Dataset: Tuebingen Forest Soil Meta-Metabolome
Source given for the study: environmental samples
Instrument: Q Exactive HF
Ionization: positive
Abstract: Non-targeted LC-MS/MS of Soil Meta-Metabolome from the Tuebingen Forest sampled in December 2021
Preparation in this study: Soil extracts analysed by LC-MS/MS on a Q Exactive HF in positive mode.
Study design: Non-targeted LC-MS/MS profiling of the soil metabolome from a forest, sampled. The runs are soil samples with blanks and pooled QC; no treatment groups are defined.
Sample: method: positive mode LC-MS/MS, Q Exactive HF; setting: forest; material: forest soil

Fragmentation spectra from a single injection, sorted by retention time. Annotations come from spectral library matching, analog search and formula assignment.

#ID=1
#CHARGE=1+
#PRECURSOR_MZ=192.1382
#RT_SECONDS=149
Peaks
72.081:100.0 (C4H10N+)
91.055:27.4 (C7H7+)
93.070:57.3 (C7H9+ (C5H9NO lost))
105.070:72.8 (C8H9+ (C4H9NO lost))
107.086:63.3 (C8H11+ (C4H7NO lost))
109.065:25.6 (C7H9O+ (C5H9N lost))
119.086:48.7 (C9H11+ (C3H7NO lost))
121.065:24.1 (C8H9O+ (C4H9N lost))
121.101:30.0
123.080:25.1
131.086:24.7
133.101:51.8
135.080:67.1
135.117:54.9 (C10H15+ (C2H3NO lost))
141.970:24.0
147.080:47.3
147.117:41.0 (C11H15+ (CH3NO lost))
149.096:65.6
175.039:24.9
175.112:40.7 (C12H15O+ (NH3 lost))
177.091:24.2
192.138:84.0 (C12H18NO+ (precursor))
Likely formula C12H17NO ([M+H]+, ion C12H18NO+). Confidence 0.83.

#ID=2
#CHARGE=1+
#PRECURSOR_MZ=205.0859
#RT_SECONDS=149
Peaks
73.065:100.0 (C4H9O+)
91.055:22.0 (C7H7+)
105.070:36.8 (C8H9+)
107.086:25.9 (C8H11+ (C4H2O3 lost))
119.086:42.7 (C9H11+ (C3H2O3 lost))
131.086:32.1
133.101:31.2
135.080:27.1
145.065:38.1 (C10H9O+ (C2H4O2 lost))
145.101:36.6
147.044:46.5 (C9H7O2+ (C3H6O lost))
147.080:37.1
149.096:41.2
150.091:30.0
151.039:30.9 (C8H7O3+ (C4H6 lost))
159.080:29.2 (C11H11O+ (CH2O2 lost))
159.117:27.2
161.096:49.9 (C11H13O+ (CO2 lost))
163.075:40.6 (C10H11O2+ (C2H2O lost))
166.122:21.9
189.091:26.6
205.085:76.3 (C12H13O3+ (precursor))
Ion formula C12H13O3+; adduct and structure open. Confidence 0.99.

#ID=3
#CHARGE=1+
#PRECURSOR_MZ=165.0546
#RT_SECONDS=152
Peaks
67.055:2.4
69.071:11.2
79.055:3.9
81.070:3.7
91.055:8.5 (C7H7+ (C2H2O3 lost))
93.070:6.7 (C7H9+ (C2O3 lost))
95.086:2.8
105.070:3.6
107.086:14.4
109.065:4.8 (C7H9O+ (C2O2 lost))
119.049:30.0 (C8H7O+ (CH2O2 lost))
119.086:6.8
120.053:2.5
121.101:10.6
123.081:3.9
125.060:4.3
137.096:2.9
147.044:100.0 (C9H7O2+ (H2O lost))
147.079:3.2
148.047:11.0
149.096:5.9
165.055:2.5 (C9H9O3+ (precursor))
Ion formula C9H9O3+; adduct and structure open. Confidence 1.00.

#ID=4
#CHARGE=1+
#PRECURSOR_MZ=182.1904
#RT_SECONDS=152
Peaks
55.055:7.7 (C4H7+)
67.055:1.4 (C5H7+)
81.034:2.1
81.070:1.5 (C6H9+)
83.050:1.4
83.086:24.0 (C6H11+ (C6H13N lost))
84.089:1.6
91.055:1.5
93.070:2.5 (C7H9+ (C5H15N lost))
95.050:1.4
95.086:3.8 (C7H11+ (C5H13N lost))
100.112:26.0 (C6H14N+ (C6H10 lost))
101.116:1.8
107.086:1.7
109.101:2.3 (C8H13+ (C4H11N lost))
113.964:2.8
119.086:3.4
121.101:1.8
123.081:3.6
137.096:3.8
165.091:2.8
182.190:100.0 (C12H24N+ (precursor))
Ion formula C12H24N+; adduct and structure open. Class: Organonitrogen compounds. Confidence 1.00.

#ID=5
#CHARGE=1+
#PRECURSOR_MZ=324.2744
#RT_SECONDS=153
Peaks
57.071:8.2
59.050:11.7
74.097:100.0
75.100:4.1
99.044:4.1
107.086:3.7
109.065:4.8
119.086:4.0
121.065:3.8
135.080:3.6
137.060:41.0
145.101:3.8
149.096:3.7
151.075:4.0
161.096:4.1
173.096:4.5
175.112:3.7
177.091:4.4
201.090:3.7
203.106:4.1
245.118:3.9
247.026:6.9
No confident match or formula.

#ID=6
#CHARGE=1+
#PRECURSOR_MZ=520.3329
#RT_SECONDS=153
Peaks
73.066:1.8 (C4H9O+)
74.097:2.3
84.081:1.2
87.045:8.5 (C4H7O2+)
89.060:100.0 (C4H9O2+)
90.064:5.1
107.071:1.2
120.057:5.0
131.070:1.7 (C6H11O3+)
133.086:41.9
134.089:3.6
147.044:1.3
177.112:7.5 (C8H17O4+)
182.190:19.2
183.194:2.4
217.224:2.1
247.027:3.7
485.311:1.0
Level 3: C22H46O12 | [M+NH4]+ | undecaethylene glycol or isomer | OCCOCCOCCOCCOCCOCCOCCOCCOCCOCCOCCO. Class: Organic oxygen compounds / Organooxygen compounds.

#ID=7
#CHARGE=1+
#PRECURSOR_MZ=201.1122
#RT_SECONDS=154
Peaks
67.055:15.7 (C5H7+)
91.055:28.6 (C7H7+)
93.070:24.6 (C7H9+)
95.086:55.6 (C7H11+)
105.070:18.2 (C8H9+ (C2H8O4 lost))
109.101:34.3 (C8H13+ (C2H4O4 lost))
119.086:100.0 (C9H11+ (CH6O4 lost))
131.086:16.7
137.096:88.0 (C9H13O+ (CH2O2 + H2O lost))
143.086:14.0
145.101:23.8
147.080:22.5
157.101:26.1
159.080:16.1
159.117:18.5
161.096:17.1
165.091:18.4 (C10H13O2+ (2 H2O lost))
173.096:15.3
175.075:14.8
175.112:15.5
186.068:13.3
201.111:17.0 (C10H17O4+ (precursor))
Likely formula C10H16O4 ([M+H]+, ion C10H17O4+). Confidence 0.94.

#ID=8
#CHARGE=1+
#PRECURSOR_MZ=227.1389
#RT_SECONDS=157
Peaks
56.050:23.9 (C3H6N+)
70.029:29.8 (C3H4NO+)
71.050:14.3 (C4H7O+)
79.055:11.6 (C6H7+)
81.070:27.1 (C6H9+)
83.050:14.3 (C5H7O+)
93.070:21.6 (C7H9+)
95.086:45.4 (C7H11+)
99.044:13.6 (C5H7O2+)
105.070:14.3 (C8H9+)
107.086:18.6 (C8H11+)
109.065:13.4 (C7H9O+)
109.101:17.7 (C8H13+)
121.101:21.9
123.081:34.8
140.107:33.3 (C8H14NO+ (C3H5NO2 lost))
149.096:19.4
158.118:15.9 (C8H16NO2+ (C3H3NO lost))
166.123:30.5 (C10H16NO+ (CH3NO2 lost))
184.134:14.4 (C10H18NO2+ (HNCO lost))
209.129:100.0 (C11H17N2O2+ (H2O lost))
210.131:14.9
Ion formula C11H19N2O3+; adduct and structure open. Confidence 0.98.

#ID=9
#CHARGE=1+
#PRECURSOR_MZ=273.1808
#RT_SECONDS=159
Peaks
56.050:6.3 (C3H6N+)
74.097:7.5 (C4H12N+)
93.070:4.0
95.086:3.8
109.101:11.8 (C8H13+)
119.086:6.1 (C9H11+)
137.096:8.6 (C9H13O+)
154.123:100.0 (C9H16NO+)
155.126:10.2
157.101:4.3 (C12H13+)
159.081:3.9
172.133:58.1 (C9H18NO2+)
173.097:4.3 (C12H13O+)
173.136:7.1
185.096:4.3
187.112:4.7
196.133:21.4 (C11H18NO2+ (C2H7NO2 lost))
209.039:4.9
215.107:6.5
227.050:6.5
229.122:5.6
271.039:14.8
Ion formula C13H25N2O4+; adduct and structure open. Confidence 0.99.

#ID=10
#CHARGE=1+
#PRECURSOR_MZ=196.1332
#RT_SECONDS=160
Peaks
56.050:28.5 (C3H6N+)
67.055:11.1 (C5H7+)
69.071:6.6 (C5H9+)
81.070:3.8
91.055:48.1 (C7H7+)
92.058:3.4
93.070:7.8 (C7H9+)
95.086:4.6 (C7H11+)
107.086:9.6 (C8H11+ (C3H7NO2 lost))
109.101:15.6 (C8H13+ (C3H5NO2 lost))
119.086:9.4 (C9H11+ (C2H7NO2 lost))
133.101:5.2
135.080:3.9
136.112:4.9 (C9H14N+ (C2H4O2 lost))
137.096:17.1 (C9H13O+ (C2H5NO lost))
150.091:5.7 (C9H12NO+ (C2H6O lost))
151.112:3.8
153.091:2.9
154.123:100.0 (C9H16NO+ (C2H2O lost))
155.126:10.8
161.096:3.1
179.106:7.3 (C11H15O2+ (NH3 lost))
Ion formula C11H18NO2+; adduct and structure open. Another ion of the same compound would help confirm this. Confidence 0.97.

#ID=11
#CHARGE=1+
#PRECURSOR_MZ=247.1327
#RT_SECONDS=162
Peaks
105.070:62.7 (C8H9+)
119.086:74.3 (C9H11+)
121.065:50.7 (C8H9O+)
131.086:66.6
133.101:64.5
143.085:52.6 (C11H11+)
145.101:77.5
147.080:53.3
157.101:61.7 (C12H13+ (C3H6O3 lost))
159.080:53.1 (C11H11O+ (C4H8O2 lost))
159.117:98.8
161.096:88.7 (C11H13O+ (C4H6O2 lost))
173.096:67.8 (C12H13O+ (C3H6O2 lost))
175.112:77.9 (C12H15O+ (C3H4O2 lost))
187.075:52.1 (C12H11O2+ (C3H8O lost))
187.112:67.7 (C13H15O+ (C2H4O2 lost))
189.091:83.7 (C12H13O2+ (C3H6O lost))
189.127:56.5 (C13H17O+ (C2H2O2 lost))
201.127:65.6 (C14H17O+ (CH2O2 lost))
203.107:100.0 (C13H15O2+ (C2H4O lost))
231.137:49.0
247.132:69.9 (C15H19O3+ (precursor))
Ion formula C15H19O3+; adduct and structure open. Confidence 1.00.

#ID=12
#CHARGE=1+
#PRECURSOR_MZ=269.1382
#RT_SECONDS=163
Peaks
74.097:16.4
81.070:17.9 (C6H9+)
85.065:50.8 (C5H9O+)
93.070:100.0 (C7H9+)
95.049:12.2 (C6H7O+)
95.086:13.7 (C7H11+)
99.044:11.2 (C5H7O2+)
105.070:13.3 (C8H9+)
107.086:20.0 (C8H11+)
109.065:15.1 (C7H9O+)
109.101:35.4 (C8H13+)
119.086:15.5 (C9H11+)
121.101:14.2
123.081:13.3
133.101:75.2
135.080:12.4
145.101:10.9
149.096:11.6
151.112:40.7 (C10H15O+)
168.138:15.6
191.107:11.5 (C12H15O2+ (C2H6O3 lost))
247.026:14.7
Likely formula C14H20O5 ([M+H]+, ion C14H21O5+). Confidence 0.93.
Structure candidates for C14H20O5 [M+H]+, most likely first: 0.19 CC1CCC2C(C)C(=O)OC3OC4CCC1C32OO4 | 0.08 CC(=O)C1CCC(C)C2CCC3(C)OOC12C(=O)O3 | 0.08 CC1CCC2CC(=O)OC3OC4(C)CCC1C23OO4 | 0.04 CC1CCC2C(=O)COC3OC4(C)CCC1C32OO4 | 0.61 something else
